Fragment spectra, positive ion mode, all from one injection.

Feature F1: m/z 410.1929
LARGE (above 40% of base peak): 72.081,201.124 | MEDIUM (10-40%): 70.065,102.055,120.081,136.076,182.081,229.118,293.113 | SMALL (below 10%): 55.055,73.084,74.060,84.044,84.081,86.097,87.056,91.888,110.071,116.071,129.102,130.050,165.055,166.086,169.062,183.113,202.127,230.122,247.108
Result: Likely formula C19H27N3O7 ([M+H]+, ion C19H28N3O7+). Likely class: Polypeptides. Confidence 0.98. Elutes at 87 s.
Peak assignments: m/z 70.065 C4H8N+; m/z 72.081 C4H10N+; m/z 84.044 C4H6NO+; m/z 84.081 C5H10N+; m/z 86.097 C5H12N+; m/z 102.055 C4H8NO2+; m/z 116.071 C5H10NO2+; m/z 120.081 C8H10N+; m/z 129.102 C6H13N2O+; m/z 136.076 C8H10NO+; m/z 165.055 C9H9O3+; m/z 166.086 C9H12NO2+; m/z 182.081 C9H12NO3+; m/z 183.113 C9H15N2O2+; m/z 201.124 C9H17N2O3+; m/z 229.118 C10H17N2O4+; m/z 247.108 C13H15N2O3+; m/z 293.113 C14H17N2O5+
Ranked candidates for C19H27N3O7 [M+H]+: Val-Glu-Tyr, CC(C)C(N)C(=O)NC(CCC(=O)O)C(=O)NC(Cc1ccc(O)cc1)C(=O)O: 0.44; Glu-Val-Tyr, CC(C)C(NC(=O)C(N)CCC(=O)O)C(=O)NC(Cc1ccc(O)cc1)C(=O)O: 0.05; other: 0.51

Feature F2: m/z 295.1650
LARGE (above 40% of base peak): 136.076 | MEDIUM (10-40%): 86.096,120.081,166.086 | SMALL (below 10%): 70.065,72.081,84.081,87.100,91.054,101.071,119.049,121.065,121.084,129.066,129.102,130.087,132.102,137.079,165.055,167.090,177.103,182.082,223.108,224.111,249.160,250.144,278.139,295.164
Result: H-Tyr-Leu-OH, C15H22N2O4, [M+H]+, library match (level 2). SMILES CC(C)CC(NC(=O)C(N)Cc1ccc(O)cc1)C(=O)O A positional isomer or stereoisomer could give the same spectrum. (Organic acids and derivatives > Carboxylic acids and derivatives). Elutes at 87 s.
Peak assignments: m/z 70.065 C4H8N+; m/z 72.081 C4H10N+; m/z 84.081 C5H10N+; m/z 86.096 C5H12N+; m/z 91.054 C7H7+; m/z 119.049 C8H7O+; m/z 120.081 C8H10N+; m/z 121.065 C8H9O+; m/z 129.102 C6H13N2O+; m/z 130.087 C6H12NO2+; m/z 132.102 C6H14NO2+; m/z 136.076 C8H10NO+; m/z 166.086 C9H12NO2+; m/z 177.103 C10H13N2O+; m/z 249.160 C14H21N2O2+ (loss of CH2O2); m/z 250.144 C14H20NO3+ (loss of CH3NO); m/z 278.139 C15H20NO4+ (loss of NH3); m/z 295.164 C15H23N2O4+ precursor

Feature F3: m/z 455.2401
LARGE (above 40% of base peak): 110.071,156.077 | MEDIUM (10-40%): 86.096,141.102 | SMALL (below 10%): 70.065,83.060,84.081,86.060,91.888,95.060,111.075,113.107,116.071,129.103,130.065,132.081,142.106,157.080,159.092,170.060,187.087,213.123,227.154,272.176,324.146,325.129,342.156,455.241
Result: Likely formula C23H30N6O4 ([M+H]+, ion C23H31N6O4+). Likely class: Polypeptides. Confidence 0.99. Elutes at 79 s.
Peak assignments: m/z 70.065 C4H8N+; m/z 86.096 C5H12N+; m/z 110.071 C5H8N3+; m/z 116.071 C5H10NO2+; m/z 141.102 C7H13N2O+; m/z 156.077 C6H10N3O2+; m/z 159.092 C10H11N2+; m/z 342.156 C17H20N5O3+; m/z 455.241 C23H31N6O4+ precursor
Ranked candidates for C23H30N6O4 [M+H]+: CCC(C)C(N)C(=O)NC(Cc1c[nH]c2ccccc12)C(=O)NC(Cc1cnc[nH]1)C(=O)O: 0.49; CC(C)CC(N)C(=O)NC(Cc1c[nH]c2ccccc12)C(=O)NC(Cc1cnc[nH]1)C(=O)O: 0.10; other: 0.41

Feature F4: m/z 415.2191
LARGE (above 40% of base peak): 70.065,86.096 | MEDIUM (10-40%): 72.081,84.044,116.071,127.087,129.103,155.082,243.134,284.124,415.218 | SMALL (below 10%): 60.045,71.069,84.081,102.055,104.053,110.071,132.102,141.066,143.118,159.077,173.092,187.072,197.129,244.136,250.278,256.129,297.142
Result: Likely formula C18H30N4O7 ([M+H]+, ion C18H31N4O7+). Likely class: Polypeptides. Confidence 0.96. Elutes at 89 s.
Peak assignments: m/z 60.045 C2H6NO+; m/z 70.065 C4H8N+; m/z 72.081 C4H10N+; m/z 84.044 C4H6NO+; m/z 84.081 C5H10N+; m/z 86.096 C5H12N+; m/z 102.055 C4H8NO2+; m/z 110.071 C5H8N3+; m/z 116.071 C5H10NO2+; m/z 127.087 C6H11N2O+; m/z 129.103 C6H13N2O+; m/z 132.102 C6H14NO2+; m/z 143.118 C7H15N2O+; m/z 155.082 C7H11N2O2+; m/z 187.072 C7H11N2O4+; m/z 197.129 C10H17N2O2+; m/z 243.134 C11H19N2O4+; m/z 256.129 C11H18N3O4+; m/z 284.124 C12H18N3O5+; m/z 415.218 C18H31N4O7+ precursor
Ranked candidates for C18H30N4O7 [M+H]+: CCC(C)C(NC(=O)C(CCC(=O)O)NC(=O)CNC(=O)C1CCCN1)C(=O)O (in silico): 0.10; CC(C)CC(NC(=O)C(CCC(=O)O)NC(=O)CNC(=O)C1CCCN1)C(=O)O (in silico): 0.09; other: 0.81

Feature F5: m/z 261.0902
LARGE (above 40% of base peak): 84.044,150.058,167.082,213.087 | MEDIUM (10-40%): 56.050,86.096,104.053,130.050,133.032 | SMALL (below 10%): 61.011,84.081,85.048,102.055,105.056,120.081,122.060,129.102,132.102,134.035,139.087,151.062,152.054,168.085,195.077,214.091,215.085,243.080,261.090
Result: Putatively PyroGlu-Met (C10H16N2O4S, [M+H]+): CSCCC(NC(=O)C1CCC(=O)N1)C(=O)O. Compound class: Carboxylic acids and derivatives. Elutes at 65 s.
Peak assignments: m/z 84.044 C4H6NO+; m/z 84.081 C5H10N+; m/z 86.096 C5H12N+; m/z 102.055 C4H8NO2+; m/z 104.053 C4H10NS+; m/z 120.081 C8H10N+; m/z 122.060 C7H8NO+; m/z 129.102 C6H13N2O+; m/z 130.050 C5H8NO3+; m/z 132.102 C6H14NO2+; m/z 133.032 C5H9O2S+; m/z 139.087 C7H11N2O+; m/z 150.058 C5H12NO2S+; m/z 167.082 C8H11N2O2+ (loss of C2H6O2S); m/z 195.077 C9H11N2O3+ (loss of CH6OS); m/z 213.087 C9H13N2O4+ (loss of CH4S); m/z 215.085 C9H15N2O2S+ (loss of CH2O2); m/z 243.080 C10H15N2O3S+ (loss of H2O); m/z 261.090 C10H17N2O4S+ precursor

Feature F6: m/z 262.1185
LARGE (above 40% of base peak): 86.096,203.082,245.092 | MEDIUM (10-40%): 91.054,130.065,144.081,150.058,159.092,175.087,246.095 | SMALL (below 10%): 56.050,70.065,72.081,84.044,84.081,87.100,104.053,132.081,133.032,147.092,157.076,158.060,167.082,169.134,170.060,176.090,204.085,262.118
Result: Ion formula C13H16N3O3+; adduct and structure open. Confidence 1.00. Elutes at 72 s.
Peak assignments: m/z 86.096 C5H12N+; m/z 91.054 C7H7+; m/z 130.065 C9H8N+; m/z 132.081 C9H10N+; m/z 144.081 C10H10N+; m/z 157.076 C10H9N2+; m/z 159.092 C10H11N2+; m/z 170.060 C11H8NO+ (loss of C2H8N2O2); m/z 175.087 C10H11N2O+ (loss of C3H5NO2); m/z 203.082 C11H11N2O2+ (loss of C2H5NO); m/z 245.092 C13H13N2O3+ (loss of NH3); m/z 262.118 C13H16N3O3+ precursor
Ranked candidates for C13H15N3O3 [M+H]+: Trp-gly, NC(Cc1c[nH]c2ccccc12)C(=O)NCC(=O)O: 0.11; other: 0.89

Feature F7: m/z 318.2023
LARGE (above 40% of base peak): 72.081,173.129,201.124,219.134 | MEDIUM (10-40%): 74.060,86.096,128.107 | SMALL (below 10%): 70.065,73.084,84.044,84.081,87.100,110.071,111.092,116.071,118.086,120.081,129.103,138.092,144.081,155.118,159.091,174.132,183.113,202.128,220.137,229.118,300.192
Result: Likely formula C14H27N3O5 ([M+H]+, ion C14H28N3O5+). Confidence 1.00. Elutes at 75 s.
Peak assignments: m/z 70.065 C4H8N+; m/z 72.081 C4H10N+; m/z 74.060 C3H8NO+; m/z 84.081 C5H10N+; m/z 86.096 C5H12N+; m/z 116.071 C5H10NO2+; m/z 118.086 C5H12NO2+; m/z 120.081 C8H10N+; m/z 128.107 C7H14NO+; m/z 129.103 C6H13N2O+; m/z 138.092 C8H12NO+; m/z 155.118 C8H15N2O+; m/z 173.129 C8H17N2O2+; m/z 183.113 C9H15N2O2+; m/z 201.124 C9H17N2O3+; m/z 219.134 C9H19N2O4+ (loss of C5H9NO); m/z 229.118 C10H17N2O4+ (loss of C4H11NO); m/z 300.192 C14H26N3O4+ (loss of H2O)
Ranked candidates for C14H27N3O5 [M+H]+: Val-Thr-Val, CC(C)C(N)C(=O)NC(C(=O)NC(C(=O)O)C(C)C)C(C)O: 0.49; other: 0.51

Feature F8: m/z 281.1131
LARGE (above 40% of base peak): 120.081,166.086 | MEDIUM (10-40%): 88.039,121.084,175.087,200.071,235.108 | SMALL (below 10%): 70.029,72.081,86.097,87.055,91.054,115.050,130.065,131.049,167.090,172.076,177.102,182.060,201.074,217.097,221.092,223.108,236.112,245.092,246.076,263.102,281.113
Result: Level 2: Asp-Phe | C13H16N2O5 | [M+H]+ | NC(CC(=O)O)C(=O)NC(Cc1ccccc1)C(=O)O. Elutes at 63 s.
Peak assignments: m/z 70.029 C3H4NO+; m/z 88.039 C3H6NO2+; m/z 91.054 C7H7+ benzyl/tropylium; m/z 120.081 C8H10N+ phenylalanine immonium; m/z 130.065 C9H8N+; m/z 131.049 C9H7O+; m/z 166.086 C9H12NO2+; m/z 172.076 C11H10NO+; m/z 175.087 C10H11N2O+; m/z 182.060 C12H8NO+ (loss of CH9NO4); m/z 200.071 C12H10NO2+ (loss of CH7NO3); m/z 217.097 C12H13N2O2+ (loss of CH2O2 + H2O); m/z 221.092 C11H13N2O3+ (loss of C2H4O2); m/z 235.108 C12H15N2O3+ (loss of CH2O2); m/z 245.092 C13H13N2O3+ (loss of 2 H2O); m/z 246.076 C13H12NO4+ (loss of H2O + NH3); m/z 263.102 C13H15N2O4+ (loss of H2O); m/z 281.113 C13H17N2O5+ precursor

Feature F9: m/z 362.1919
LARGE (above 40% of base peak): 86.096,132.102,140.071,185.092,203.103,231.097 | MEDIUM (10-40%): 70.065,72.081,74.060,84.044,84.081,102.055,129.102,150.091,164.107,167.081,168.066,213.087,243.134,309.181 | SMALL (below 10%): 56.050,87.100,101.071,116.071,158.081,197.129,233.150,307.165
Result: Likely formula C15H27N3O7 ([M+H]+, ion C15H28N3O7+). Confidence 0.99. Elutes at 67 s.
Peak assignments: m/z 56.050 C3H6N+; m/z 70.065 C4H8N+; m/z 72.081 C4H10N+; m/z 74.060 C3H8NO+; m/z 84.044 C4H6NO+; m/z 84.081 C5H10N+; m/z 86.096 C5H12N+; m/z 101.071 C4H9N2O+; m/z 102.055 C4H8NO2+; m/z 116.071 C5H10NO2+; m/z 129.102 C6H13N2O+; m/z 132.102 C6H14NO2+; m/z 140.071 C7H10NO2+; m/z 150.091 C9H12NO+; m/z 158.081 C7H12NO3+; m/z 164.107 C10H14NO+; m/z 167.081 C8H11N2O2+; m/z 168.066 C8H10NO3+; m/z 185.092 C8H13N2O3+; m/z 197.129 C10H17N2O2+; m/z 203.103 C8H15N2O4+; m/z 213.087 C9H13N2O4+; m/z 231.097 C9H15N2O5+; m/z 233.150 C10H21N2O4+; m/z 243.134 C11H19N2O4+

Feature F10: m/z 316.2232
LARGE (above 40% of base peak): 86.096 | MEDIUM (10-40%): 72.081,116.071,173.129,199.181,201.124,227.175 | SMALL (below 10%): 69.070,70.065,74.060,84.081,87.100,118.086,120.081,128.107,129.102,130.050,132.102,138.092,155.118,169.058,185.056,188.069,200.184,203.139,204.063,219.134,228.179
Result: Likely formula C15H29N3O4 ([M+H]+, ion C15H30N3O4+). Confidence 0.99. Elutes at 80 s.
Peak assignments: m/z 70.065 C4H8N+; m/z 72.081 C4H10N+; m/z 74.060 C3H8NO+; m/z 86.096 C5H12N+; m/z 116.071 C5H10NO2+; m/z 128.107 C7H14NO+; m/z 129.102 C6H13N2O+; m/z 173.129 C8H17N2O2+; m/z 199.181 C11H23N2O+; m/z 201.124 C9H17N2O3+; m/z 203.139 C9H19N2O3+; m/z 219.134 C9H19N2O4+ (loss of C6H11N); m/z 227.175 C12H23N2O2+ (loss of C3H7NO2)

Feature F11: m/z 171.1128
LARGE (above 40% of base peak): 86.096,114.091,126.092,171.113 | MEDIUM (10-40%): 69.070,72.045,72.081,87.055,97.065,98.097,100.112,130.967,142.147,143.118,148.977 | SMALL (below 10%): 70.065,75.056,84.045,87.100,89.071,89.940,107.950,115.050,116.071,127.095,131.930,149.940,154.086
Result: Likely formula C8H14N2O2 ([M+H]+, ion C8H15N2O2+). Confidence 0.97. Elutes at 67 s.
Peak assignments: m/z 69.070 C5H9+; m/z 70.065 C4H8N+; m/z 72.045 C3H6NO+ (loss of C5H9NO); m/z 72.081 C4H10N+ (loss of C4H5NO2); m/z 75.056 C2H7N2O+ (loss of C6H8O); m/z 84.045 C4H6NO+ (loss of C4H9NO); m/z 86.096 C5H12N+ (loss of C3H3NO2); m/z 87.055 C3H7N2O+ (loss of C5H8O); m/z 89.071 C3H9N2O+ (loss of C5H6O); m/z 97.065 C6H9O+ (loss of C2H6N2O); m/z 98.097 C6H12N+ (loss of C2H3NO2); m/z 100.112 C6H14N+ (loss of C2HNO2); m/z 114.091 C6H12NO+ (loss of C2H3NO); m/z 115.050 C4H7N2O2+ (loss of C4H8); m/z 116.071 C5H10NO2+ (loss of C3H5N); m/z 126.092 C7H12NO+ (loss of CH3NO); m/z 143.118 C7H15N2O+ (loss of CO); m/z 154.086 C8H12NO2+ (loss of NH3); m/z 171.113 C8H15N2O2+ precursor
Ranked candidates for C8H14N2O2 [M+H]+: 3-(2-methylpropyl)piperazine-2,5-dione, CC(C)CC1NC(=O)CNC1=O: 0.07; CCC(C)C1NC(=O)CNC1=O: 0.03; other: 0.90

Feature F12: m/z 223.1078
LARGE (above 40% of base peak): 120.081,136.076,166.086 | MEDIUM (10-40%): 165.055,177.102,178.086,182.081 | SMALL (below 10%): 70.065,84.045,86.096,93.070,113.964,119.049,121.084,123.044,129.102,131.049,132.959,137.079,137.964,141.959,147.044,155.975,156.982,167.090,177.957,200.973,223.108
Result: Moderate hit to Glycyl-L-phenylalanine, NCC(=O)NC(Cc1ccccc1)C(=O)O; C11H14N2O3 as [M+H]+. The formula is firmer than the structure. Elutes at 77 s.
Peak assignments: m/z 70.065 C4H8N+; m/z 86.096 C5H12N+; m/z 93.070 C7H9+; m/z 119.049 C8H7O+; m/z 120.081 C8H10N+; m/z 131.049 C9H7O+ (loss of C2H8N2O2); m/z 165.055 C9H9O3+ (loss of C2H6N2); m/z 166.086 C9H12NO2+ (loss of C2H3NO); m/z 177.102 C10H13N2O+ (loss of CH2O2); m/z 178.086 C10H12NO2+ (loss of CH3NO); m/z 223.108 C11H15N2O3+ precursor

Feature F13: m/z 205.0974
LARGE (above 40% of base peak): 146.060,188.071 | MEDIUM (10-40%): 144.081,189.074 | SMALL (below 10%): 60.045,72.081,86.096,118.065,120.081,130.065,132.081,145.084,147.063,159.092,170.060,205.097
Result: Level 2: Tryptophan | C11H12N2O2 | [M+H]+ | NC(Cc1c[nH]c2ccccc12)C(=O)O The isomer O=C(O)CNCc1c[nH]c2ccccc12 fits about as well. Compound class: Organoheterocyclic compounds / Indoles and derivatives. Elutes at 70 s.
Peak assignments: m/z 118.065 C8H8N+ (loss of C3H5NO2); m/z 130.065 C9H8N+ (loss of C2H5NO2); m/z 132.081 C9H10N+ (loss of C2H3NO2); m/z 144.081 C10H10N+ (loss of CH3NO2); m/z 146.060 C9H8NO+ (loss of C2H5NO); m/z 159.092 C10H11N2+ (loss of CH2O2); m/z 170.060 C11H8NO+ (loss of H2O + NH3); m/z 188.071 C11H10NO2+ (loss of NH3); m/z 205.097 C11H13N2O2+ precursor

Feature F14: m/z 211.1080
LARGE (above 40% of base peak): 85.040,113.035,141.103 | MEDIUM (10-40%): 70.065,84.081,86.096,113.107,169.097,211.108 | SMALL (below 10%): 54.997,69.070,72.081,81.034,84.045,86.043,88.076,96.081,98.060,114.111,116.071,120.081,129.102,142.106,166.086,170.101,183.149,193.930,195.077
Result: Ion formula C10H15N2O3+; adduct and structure open. Likely class: Carboxylic acids and derivatives. Confidence 0.99. Elutes at 76 s.
Peak assignments: m/z 69.070 C5H9+; m/z 70.065 C4H8N+; m/z 81.034 C5H5O+; m/z 84.081 C5H10N+; m/z 85.040 C3H5N2O+; m/z 86.096 C5H12N+; m/z 88.076 C4H10NO+; m/z 96.081 C6H10N+; m/z 98.060 C5H8NO+; m/z 113.035 C4H5N2O2+ (loss of C6H10O); m/z 113.107 C6H13N2+ (loss of C4H2O3); m/z 120.081 C8H10N+ (loss of C2H5NO3); m/z 129.102 C6H13N2O+ (loss of C4H2O2); m/z 141.103 C7H13N2O+ (loss of C3H2O2); m/z 169.097 C8H13N2O2+ (loss of C2H2O); m/z 195.077 C9H11N2O3+ (loss of CH4); m/z 211.108 C10H15N2O3+ precursor

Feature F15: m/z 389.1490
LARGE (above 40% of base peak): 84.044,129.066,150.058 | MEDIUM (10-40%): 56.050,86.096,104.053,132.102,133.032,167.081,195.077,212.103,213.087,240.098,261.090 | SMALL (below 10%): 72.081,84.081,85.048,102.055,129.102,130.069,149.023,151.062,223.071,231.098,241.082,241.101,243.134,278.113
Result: Likely formula C15H24N4O6S ([M+H]+, ion C15H25N4O6S+). Confidence 0.98. Elutes at 70 s.
Peak assignments: m/z 56.050 C3H6N+; m/z 84.044 C4H6NO+; m/z 86.096 C5H12N+; m/z 102.055 C4H8NO2+; m/z 104.053 C4H10NS+; m/z 129.066 C5H9N2O2+; m/z 129.102 C6H13N2O+; m/z 132.102 C6H14NO2+; m/z 133.032 C5H9O2S+; m/z 149.023 C8H5O3+; m/z 150.058 C5H12NO2S+; m/z 167.081 C8H11N2O2+; m/z 195.077 C9H11N2O3+; m/z 212.103 C9H14N3O3+; m/z 213.087 C9H13N2O4+; m/z 223.071 C10H11N2O4+; m/z 240.098 C10H14N3O4+; m/z 241.082 C10H13N2O5+; m/z 261.090 C10H17N2O4S+
Ranked candidates for C15H24N4O6S [M+H]+: CSCCC(NC(=O)C(CCC(N)=O)NC(=O)C1CCC(=O)N1)C(=O)O (in silico): 0.21; other: 0.79

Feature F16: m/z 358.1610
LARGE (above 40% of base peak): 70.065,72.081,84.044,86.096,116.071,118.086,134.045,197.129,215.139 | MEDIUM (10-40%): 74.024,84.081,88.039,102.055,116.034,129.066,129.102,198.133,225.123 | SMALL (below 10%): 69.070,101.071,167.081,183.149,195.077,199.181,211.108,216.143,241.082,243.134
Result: Ion formula C15H24N3O7+; adduct and structure open. Confidence 0.99. Elutes at 89 s.
Peak assignments: m/z 69.070 C5H9+; m/z 70.065 C4H8N+; m/z 72.081 C4H10N+; m/z 74.024 C2H4NO2+; m/z 84.044 C4H6NO+; m/z 84.081 C5H10N+; m/z 86.096 C5H12N+; m/z 88.039 C3H6NO2+; m/z 101.071 C4H9N2O+; m/z 102.055 C4H8NO2+; m/z 116.034 C4H6NO3+; m/z 116.071 C5H10NO2+; m/z 118.086 C5H12NO2+; m/z 129.066 C5H9N2O2+; m/z 129.102 C6H13N2O+; m/z 134.045 C4H8NO4+; m/z 167.081 C8H11N2O2+; m/z 183.149 C10H19N2O+; m/z 195.077 C9H11N2O3+; m/z 197.129 C10H17N2O2+; m/z 211.108 C10H15N2O3+; m/z 215.139 C10H19N2O3+; m/z 225.123 C11H17N2O3+; m/z 241.082 C10H13N2O5+; m/z 243.134 C11H19N2O4+

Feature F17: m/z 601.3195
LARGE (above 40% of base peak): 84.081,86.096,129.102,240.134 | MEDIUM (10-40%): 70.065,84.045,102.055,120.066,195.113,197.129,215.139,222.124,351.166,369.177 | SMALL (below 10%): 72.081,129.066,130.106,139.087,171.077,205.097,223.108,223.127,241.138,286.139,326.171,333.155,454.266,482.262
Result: Likely formula C26H44N6O10 ([M+H]+, ion C26H45N6O10+). Likely class: Polypeptides. Confidence 0.91. Elutes at 66 s.
Peak assignments: m/z 70.065 C4H8N+; m/z 72.081 C4H10N+; m/z 84.045 C4H6NO+; m/z 84.081 C5H10N+; m/z 86.096 C5H12N+; m/z 102.055 C4H8NO2+; m/z 120.066 C4H10NO3+; m/z 129.066 C5H9N2O2+; m/z 129.102 C6H13N2O+; m/z 139.087 C7H11N2O+; m/z 171.077 C7H11N2O3+; m/z 195.113 C10H15N2O2+; m/z 197.129 C10H17N2O2+; m/z 205.097 C11H13N2O2+; m/z 215.139 C10H19N2O3+; m/z 222.124 C11H16N3O2+; m/z 223.108 C11H15N2O3+; m/z 240.134 C11H18N3O3+; m/z 286.139 C12H20N3O5+; m/z 326.171 C15H24N3O5+; m/z 482.262 C22H36N5O7+
Ranked candidates for C26H44N6O10 [M+H]+: CCC(C)C(NC(=O)C(CCC(=O)O)NC(=O)C(CCCCN)NC(=O)C1CCC(=O)N1)C(=O)NC(C(=O)O)C(C)O (in silico): 0.12; other: 0.88

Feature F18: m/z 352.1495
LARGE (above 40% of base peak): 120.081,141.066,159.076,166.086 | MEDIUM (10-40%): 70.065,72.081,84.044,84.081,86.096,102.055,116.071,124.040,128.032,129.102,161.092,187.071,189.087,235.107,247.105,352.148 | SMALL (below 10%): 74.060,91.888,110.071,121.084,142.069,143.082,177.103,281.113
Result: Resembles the [M+H]+ spectrum of Glu-Val-Phe (CC(C)C(NC(=O)C(N)CCC(=O)O)C(=O)NC(Cc1ccccc1)C(=O)O, m/z 394.1973); the precursor differs by -C3H6. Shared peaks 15, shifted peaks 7. That gives C16H21N3O6 ([M+H]+). The scaffold is a hypothesis. Elutes at 84 s.
Peak assignments: m/z 70.065 C4H8N+; m/z 72.081 C4H10N+; m/z 74.060 C3H8NO+; m/z 84.044 C4H6NO+; m/z 84.081 C5H10N+; m/z 86.096 C5H12N+; m/z 102.055 C4H8NO2+; m/z 110.071 C5H8N3+; m/z 116.071 C5H10NO2+; m/z 120.081 C8H10N+; m/z 124.040 C6H6NO2+; m/z 129.102 C6H13N2O+; m/z 141.066 C6H9N2O2+; m/z 159.076 C6H11N2O3+; m/z 166.086 C9H12NO2+; m/z 187.071 C7H11N2O4+; m/z 352.148 C16H22N3O6+ precursor

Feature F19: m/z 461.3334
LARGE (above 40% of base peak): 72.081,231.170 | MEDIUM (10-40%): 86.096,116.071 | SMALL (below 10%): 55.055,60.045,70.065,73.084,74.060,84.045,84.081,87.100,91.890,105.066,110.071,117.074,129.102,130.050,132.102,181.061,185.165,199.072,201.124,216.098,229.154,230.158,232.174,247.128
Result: Ion formula C22H45N4O6+; adduct and structure open. Confidence 0.98. Elutes at 67 s.
Peak assignments: m/z 70.065 C4H8N+; m/z 72.081 C4H10N+; m/z 84.081 C5H10N+; m/z 86.096 C5H12N+; m/z 105.066 C3H9N2O2+; m/z 116.071 C5H10NO2+; m/z 129.102 C6H13N2O+; m/z 132.102 C6H14NO2+; m/z 229.154 C11H21N2O3+; m/z 231.170 C11H23N2O3+
Ranked candidates for C11H22N2O3 [2M+H]+: Valylleucine, CC(C)CC(NC(=O)C(N)C(C)C)C(=O)O: 0.25; ValylIsoleucine, CCC(C)C(NC(=O)C(N)C(C)C)C(=O)O: 0.14; Leucylvaline, CC(C)CC(N)C(=O)NC(C(=O)O)C(C)C: 0.08; H-Ile-Val-OH, CCC(C)C(N)C(=O)NC(C(=O)O)C(C)C: 0.04; other: 0.49

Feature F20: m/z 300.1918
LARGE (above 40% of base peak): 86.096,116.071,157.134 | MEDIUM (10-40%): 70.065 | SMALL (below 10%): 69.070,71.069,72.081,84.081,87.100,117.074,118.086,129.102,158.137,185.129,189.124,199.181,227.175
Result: Likely formula C14H25N3O4 ([M+H]+, ion C14H26N3O4+). Confidence 0.99. Elutes at 76 s.
Peak assignments: m/z 70.065 C4H8N+; m/z 86.096 C5H12N+; m/z 116.071 C5H10NO2+; m/z 157.134 C8H17N2O+; m/z 185.129 C9H17N2O2+; m/z 199.181 C11H23N2O+
Ranked candidates for C14H25N3O4 [M+H]+: Ala-Ile-Pro, CCC(C)C(NC(=O)C(C)N)C(=O)N1CCCC1C(=O)O: 0.11; Ala-Leu-Pro, CC(C)CC(NC(=O)C(C)N)C(=O)N1CCCC1C(=O)O: 0.09; other: 0.80

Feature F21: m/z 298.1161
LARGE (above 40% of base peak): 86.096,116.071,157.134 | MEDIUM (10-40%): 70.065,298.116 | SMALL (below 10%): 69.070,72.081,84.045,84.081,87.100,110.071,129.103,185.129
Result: Ion formula C14H17N3NaO3+; adduct and structure open. Likely class: Carboxylic acids and derivatives. Another ion of the same compound would help confirm this. Confidence 0.97. Elutes at 80 s.
Peak assignments: m/z 70.065 C4H8N+; m/z 72.081 C4H10N+; m/z 84.081 C5H10N+; m/z 86.096 C5H12N+; m/z 116.071 C5H10NO2+; m/z 129.103 C6H13N2O+; m/z 298.116 C14H17N3NaO3+ precursor

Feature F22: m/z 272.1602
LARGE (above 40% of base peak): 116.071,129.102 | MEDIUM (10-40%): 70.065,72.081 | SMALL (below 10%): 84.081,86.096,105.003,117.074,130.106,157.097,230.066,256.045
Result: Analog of Valylproline (CC(C)C(N)C(=O)N1CCCC1C(=O)O); mass difference +57.0215, +C2H3NO. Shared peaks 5, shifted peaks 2. Likely C12H21N3O4, observed as [M+H]+. The link is tentative. Elutes at 62 s.
Peak assignments: m/z 70.065 C4H8N+; m/z 72.081 C4H10N+; m/z 84.081 C5H10N+; m/z 86.096 C5H12N+; m/z 116.071 C5H10NO2+; m/z 129.102 C6H13N2O+

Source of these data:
Source: Bacteroides dorei
Mass spectrometer: Q Exactive
Preparation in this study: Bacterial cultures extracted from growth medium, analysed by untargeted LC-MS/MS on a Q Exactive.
Strain: G000156075 | Phocaeicola dorei DSM 17855
Treatment: bile acids added
Material: bacterial culture
Time: 72 h
Dataset: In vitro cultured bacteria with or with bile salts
Tags: Bile acids, Mono-culture
